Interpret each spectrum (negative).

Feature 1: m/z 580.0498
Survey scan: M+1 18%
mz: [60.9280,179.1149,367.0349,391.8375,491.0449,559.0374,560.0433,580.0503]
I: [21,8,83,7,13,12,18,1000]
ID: No confident match or formula. tR 309 s.

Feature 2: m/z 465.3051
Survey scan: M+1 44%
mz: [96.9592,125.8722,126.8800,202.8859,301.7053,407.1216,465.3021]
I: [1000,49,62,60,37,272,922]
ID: Not annotated. tR 363 s.

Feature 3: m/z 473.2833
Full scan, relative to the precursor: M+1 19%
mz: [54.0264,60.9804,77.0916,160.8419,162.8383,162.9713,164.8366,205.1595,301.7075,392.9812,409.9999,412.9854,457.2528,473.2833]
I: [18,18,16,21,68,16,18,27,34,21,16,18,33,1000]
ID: Unknown. tR 436 s.

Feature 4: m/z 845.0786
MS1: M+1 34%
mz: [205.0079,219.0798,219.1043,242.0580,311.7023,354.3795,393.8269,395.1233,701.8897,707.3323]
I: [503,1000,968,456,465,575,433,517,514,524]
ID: No confident match or formula. tR 403 s.

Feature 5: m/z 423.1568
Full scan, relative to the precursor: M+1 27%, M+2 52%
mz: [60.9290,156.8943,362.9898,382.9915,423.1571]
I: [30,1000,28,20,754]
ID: No confident match or formula. tR 440 s.

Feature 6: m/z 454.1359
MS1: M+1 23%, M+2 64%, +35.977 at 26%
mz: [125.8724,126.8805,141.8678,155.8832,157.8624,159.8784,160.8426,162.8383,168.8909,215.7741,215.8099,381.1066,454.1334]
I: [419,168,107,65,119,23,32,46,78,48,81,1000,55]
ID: Unknown. tR 269 s.

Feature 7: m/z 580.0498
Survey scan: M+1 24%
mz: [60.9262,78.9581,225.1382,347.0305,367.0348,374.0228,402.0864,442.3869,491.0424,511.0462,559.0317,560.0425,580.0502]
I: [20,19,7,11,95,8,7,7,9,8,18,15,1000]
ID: Unknown. tR 207 s.

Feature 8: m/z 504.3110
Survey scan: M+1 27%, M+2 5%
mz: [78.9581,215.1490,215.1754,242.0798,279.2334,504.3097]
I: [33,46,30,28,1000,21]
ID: Likely formula C25H48NO7P ([M-H]-, ion C25H47NO7P-). Likely class: Glycerophospholipids. (p = 0.99). tR 148 s.
Chance of each structure for C25H48NO7P [M-H]-: CCCCCC=CCC=CCCCCCCCC(=O)OCC(O)COP(=O)(O)OCCN(C)C (in silico) 0.13 | CCCCCC=CCC=CCCCCCCCC(=O)OC(CO)COP(=O)(O)OCCN(C)C 0.13 | other 0.74
Fragment ions: 279.2334: C18H31O2- | 504.3097: C25H47NO7P- (precursor)

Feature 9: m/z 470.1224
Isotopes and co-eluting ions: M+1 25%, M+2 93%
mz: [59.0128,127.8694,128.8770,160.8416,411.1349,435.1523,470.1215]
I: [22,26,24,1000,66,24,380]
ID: Not annotated. tR 443 s.

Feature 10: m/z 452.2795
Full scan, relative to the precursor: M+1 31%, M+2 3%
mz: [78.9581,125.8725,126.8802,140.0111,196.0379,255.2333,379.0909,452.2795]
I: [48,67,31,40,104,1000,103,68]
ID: [M-H]- of LPE 16:0, C21H44NO7P (rule-based lipid annotation). tR 215 s.
Fragment ions: 196.0379: C5H11NO5P- | 255.2333: C16H31O2- | 452.2795: C21H43NO7P- (precursor)

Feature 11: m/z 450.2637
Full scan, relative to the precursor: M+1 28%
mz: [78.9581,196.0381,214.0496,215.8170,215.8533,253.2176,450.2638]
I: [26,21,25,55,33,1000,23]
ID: Level 3: LPE 16:1 | C21H42NO7P | [M-H]-. tR 149 s.
Fragment ions: 253.2176: C16H29O2- | 450.2638: C21H41NO7P- (precursor)

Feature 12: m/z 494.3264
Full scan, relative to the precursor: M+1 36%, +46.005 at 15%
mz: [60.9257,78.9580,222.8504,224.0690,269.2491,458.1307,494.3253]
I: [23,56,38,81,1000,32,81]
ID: Likely formula C24H50NO7P ([M-H]-, ion C24H49NO7P-). (p = 0.90). tR 231 s.
Fragment ions: 269.2491: C17H33O2- | 494.3253: C24H49NO7P- (precursor)

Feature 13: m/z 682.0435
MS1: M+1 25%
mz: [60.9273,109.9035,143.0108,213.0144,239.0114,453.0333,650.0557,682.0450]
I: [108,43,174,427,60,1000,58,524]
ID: Not annotated. tR 393 s.

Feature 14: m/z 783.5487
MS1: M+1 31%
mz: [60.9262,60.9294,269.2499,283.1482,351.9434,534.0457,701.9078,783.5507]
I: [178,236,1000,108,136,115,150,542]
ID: No annotation. tR 388 s.

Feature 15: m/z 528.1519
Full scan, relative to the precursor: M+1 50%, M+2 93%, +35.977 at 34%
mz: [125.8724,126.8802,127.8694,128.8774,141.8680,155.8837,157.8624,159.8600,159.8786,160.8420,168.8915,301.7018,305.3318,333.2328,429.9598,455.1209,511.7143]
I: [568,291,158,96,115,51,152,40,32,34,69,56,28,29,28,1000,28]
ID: No annotation. tR 230 s.

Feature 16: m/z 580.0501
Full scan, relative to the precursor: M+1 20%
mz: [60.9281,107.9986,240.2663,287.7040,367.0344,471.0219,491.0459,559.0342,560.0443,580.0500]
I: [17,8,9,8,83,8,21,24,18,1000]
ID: Not annotated. tR 400 s.

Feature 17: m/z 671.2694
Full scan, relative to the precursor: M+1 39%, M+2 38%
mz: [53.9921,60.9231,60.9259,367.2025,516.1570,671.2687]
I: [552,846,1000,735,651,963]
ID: Not annotated. tR 195 s.

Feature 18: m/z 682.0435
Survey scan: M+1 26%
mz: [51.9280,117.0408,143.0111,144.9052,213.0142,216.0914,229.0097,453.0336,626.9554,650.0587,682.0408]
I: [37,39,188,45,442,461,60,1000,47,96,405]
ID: Unassigned. tR 371 s.

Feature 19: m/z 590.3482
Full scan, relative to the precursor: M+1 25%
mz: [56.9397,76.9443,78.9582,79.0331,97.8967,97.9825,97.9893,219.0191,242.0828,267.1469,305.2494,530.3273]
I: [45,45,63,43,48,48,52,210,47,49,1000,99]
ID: [M+HCOO]- of LPC 20:3, C28H52NO7P (rule-based lipid annotation). tR 169 s.
Fragment ions: 97.9893: C3NO3- | 242.0828: C14H12NO3- | 305.2494: C20H33O2- | 530.3273: C27H49NO7P- (C2H4O2 lost)

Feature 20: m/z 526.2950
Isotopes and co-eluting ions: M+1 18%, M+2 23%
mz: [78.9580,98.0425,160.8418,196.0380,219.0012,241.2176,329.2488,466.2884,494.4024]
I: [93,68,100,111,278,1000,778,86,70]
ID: [M-H]- of LPE 22:5, C27H46NO7P (rule-based lipid annotation). tR 159 s.
Fragment ions: 196.0380: C5H11NO5P- | 241.2176: C15H29O2- | 329.2488: C22H33O2-

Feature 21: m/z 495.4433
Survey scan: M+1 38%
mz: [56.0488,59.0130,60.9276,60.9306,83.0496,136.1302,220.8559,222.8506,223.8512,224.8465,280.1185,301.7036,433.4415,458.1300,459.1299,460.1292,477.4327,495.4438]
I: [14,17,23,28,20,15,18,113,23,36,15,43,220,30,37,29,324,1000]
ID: Likely formula C31H60O4 ([M-H]-, ion C31H59O4-). (p = 0.90). tR 444 s.
Chance of each structure for C31H60O4 [M-H]-: hentriacontanedioic acid, O=C(O)CCCCCCCCCCCCCCCCCCCCCCCCCCCCCC(=O)O 0.09 | 4-(5,9-diethyl-7-methyltridecan-7-yl)tridecanedioic acid, CCCCC(CC)CC(C)(CC(CC)CCCC)C(CCCCCCCCC(=O)O)CCC(=O)O 0.04 | 4-(5,9-diethyltridecan-7-yl)tetradecanedioic acid, CCCCC(CC)CC(CC(CC)CCCC)C(CCCCCCCCCC(=O)O)CCC(=O)O 0.04 | other 0.83
Fragment ions: 83.0496: C5H7O- | 433.4415: C30H57O- (CH2O3 lost) | 477.4327: C31H57O3- (H2O lost) | 495.4438: C31H59O4- (precursor)

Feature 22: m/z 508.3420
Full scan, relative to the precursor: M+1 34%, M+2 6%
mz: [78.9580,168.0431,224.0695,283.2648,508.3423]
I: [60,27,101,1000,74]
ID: Likely formula C25H52NO7P ([M-H]-, ion C25H51NO7P-). (p = 0.99). tR 283 s.
Chance of each structure for C25H52NO7P [M-H]-: CCCCCCCCCCCCCCCCCC(=O)OCC(O)COP(=O)(O)OCCN(C)C 0.47 | other 0.53
Fragment ions: 224.0695: C7H15NO5P- | 283.2648: C18H35O2- | 508.3423: C25H51NO7P- (precursor)

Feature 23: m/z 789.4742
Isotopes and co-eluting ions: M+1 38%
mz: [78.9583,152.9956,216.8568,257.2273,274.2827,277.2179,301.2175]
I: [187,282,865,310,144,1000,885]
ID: Lipid: PG 18:3_20:5 (C44H71O10P, [M-H]-). tR 440 s.
Fragment ions: 152.9956: C3H6O5P- | 277.2179: C18H29O2- | 301.2175: C20H29O2-

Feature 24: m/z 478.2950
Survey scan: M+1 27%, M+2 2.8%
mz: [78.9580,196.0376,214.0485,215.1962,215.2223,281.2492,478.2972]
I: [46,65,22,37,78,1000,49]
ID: Fragments are those of a lysophosphatidylethanolamine. Mass fits LPE 18:1, C23H46NO7P, as [M-H]-. Double-bond position and branching are not determined. tR 213 s.
Fragment ions: 281.2492: C18H33O2- | 478.2972: C23H45NO7P- (precursor)

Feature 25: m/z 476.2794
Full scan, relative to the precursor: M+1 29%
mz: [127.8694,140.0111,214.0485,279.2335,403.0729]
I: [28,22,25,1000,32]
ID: Fragments are those of a lysophosphatidylethanolamine. Mass fits LPE 18:2, C23H44NO7P, as [M-H]-. tR 156 s.
Fragment ions: 279.2335: C18H31O2-

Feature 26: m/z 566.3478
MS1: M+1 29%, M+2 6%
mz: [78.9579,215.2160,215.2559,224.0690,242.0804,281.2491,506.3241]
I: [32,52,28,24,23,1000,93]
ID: Level 3: LPC 18:1 | C26H52NO7P | [M+HCOO]-. tR 199 s.
Fragment ions: 281.2491: C18H33O2-

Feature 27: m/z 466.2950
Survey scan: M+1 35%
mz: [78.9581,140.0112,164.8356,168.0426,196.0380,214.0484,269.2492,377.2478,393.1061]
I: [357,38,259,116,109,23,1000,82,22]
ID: Fragments are those of a lysophosphatidylethanolamine. Mass fits LPE 17:0, C22H46NO7P, as [M-H]-. tR 234 s.
Fragment ions: 168.0426: C8H8O4-• | 196.0380: C5H11NO5P- | 269.2492: C17H33O2- | 377.2478: C19H38O5P- (C3H7NO2 lost)

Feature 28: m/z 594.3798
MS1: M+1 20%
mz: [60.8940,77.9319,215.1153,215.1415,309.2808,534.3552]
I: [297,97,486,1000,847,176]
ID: [M+HCOO]- of LPC 20:1, C28H56NO7P (rule-based lipid annotation). The chain is known only by its carbons and double bonds. tR 277 s.
Fragment ions: 309.2808: C20H37O2-

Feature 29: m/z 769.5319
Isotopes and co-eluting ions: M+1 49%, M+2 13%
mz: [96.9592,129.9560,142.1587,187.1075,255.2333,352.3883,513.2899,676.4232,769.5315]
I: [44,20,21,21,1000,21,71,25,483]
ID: Unassigned. tR 381 s.

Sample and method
Organism: Danio rerio
Acquired on: Thermo Q Exactive HF-X Orbitrap
Time: 4 weeks
Material: muscle
Method: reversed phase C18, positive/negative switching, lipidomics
Genotype: wild type
Sample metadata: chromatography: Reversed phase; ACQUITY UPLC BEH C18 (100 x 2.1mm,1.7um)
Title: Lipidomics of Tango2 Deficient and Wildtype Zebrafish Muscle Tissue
